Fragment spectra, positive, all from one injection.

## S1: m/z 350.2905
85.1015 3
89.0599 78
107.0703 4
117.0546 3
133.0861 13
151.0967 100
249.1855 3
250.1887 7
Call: Tentative composition C18H40NO5+. (p = 0.66). Retention 11.1 min.
Peak assignments: 151.0967 = C6H15O4+ | 107.0703 = C4H11O3+

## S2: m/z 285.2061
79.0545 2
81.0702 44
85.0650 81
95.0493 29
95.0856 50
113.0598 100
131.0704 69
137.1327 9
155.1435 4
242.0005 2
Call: Ion formula C16H29O4+; adduct and structure open. (p = 0.99). Retention 11.7 min.
Peak assignments: 155.1435 = C10H19O+ | 137.1327 = C10H17+ | 131.0704 = C6H11O3+ | 113.0598 = C6H9O2+ | 95.0856 = C7H11+ | 95.0493 = C6H7O+ | 85.0650 = C5H9O+ | 81.0702 = C6H9+

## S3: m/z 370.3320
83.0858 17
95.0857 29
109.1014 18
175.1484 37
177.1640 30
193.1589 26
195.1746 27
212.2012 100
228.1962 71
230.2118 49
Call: Tentative composition C22H44NO3+. (p = 0.88). Retention 11.2 min.
Peak assignments: 230.2118 = C13H28NO2+ | 228.1962 = C13H26NO2+ | 212.2012 = C13H26NO+ | 195.1746 = C13H23O+ | 193.1589 = C13H21O+ | 177.1640 = C13H21+ | 175.1484 = C13H19+ | 109.1014 = C8H13+ | 95.0857 = C7H11+ | 83.0858 = C6H11+

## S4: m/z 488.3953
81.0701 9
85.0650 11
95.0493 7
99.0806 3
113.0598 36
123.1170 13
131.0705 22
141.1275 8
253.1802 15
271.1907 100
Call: Ion formula C27H54NO6+; adduct and structure open. Likely class: Fatty Acyls. (p = 0.97). Retention 11.5 min.
Peak assignments: 271.1907 = C15H27O4+ | 253.1802 = C15H25O3+ | 141.1275 = C9H17O+ | 131.0705 = C6H11O3+ | 123.1170 = C9H15+ | 113.0598 = C6H9O2+ | 95.0493 = C6H7O+ | 85.0650 = C5H9O+ | 81.0701 = C6H9+

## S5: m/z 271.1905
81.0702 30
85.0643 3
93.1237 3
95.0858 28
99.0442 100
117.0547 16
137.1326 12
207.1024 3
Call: Ion formula C15H27O4+; adduct and structure open. (p = 0.98). Retention 11.6 min.
Peak assignments: 137.1326 = C10H17+ | 117.0547 = C5H9O3+ | 99.0442 = C5H7O2+ | 95.0858 = C7H11+ | 81.0702 = C6H9+

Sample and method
Source given for the study: environmental samples
MS platform: Q Exactive
Material: reef water dissolved organic matter
Setting: coral reef
Data set: Moorea2021 Diel PearlJam Recharge
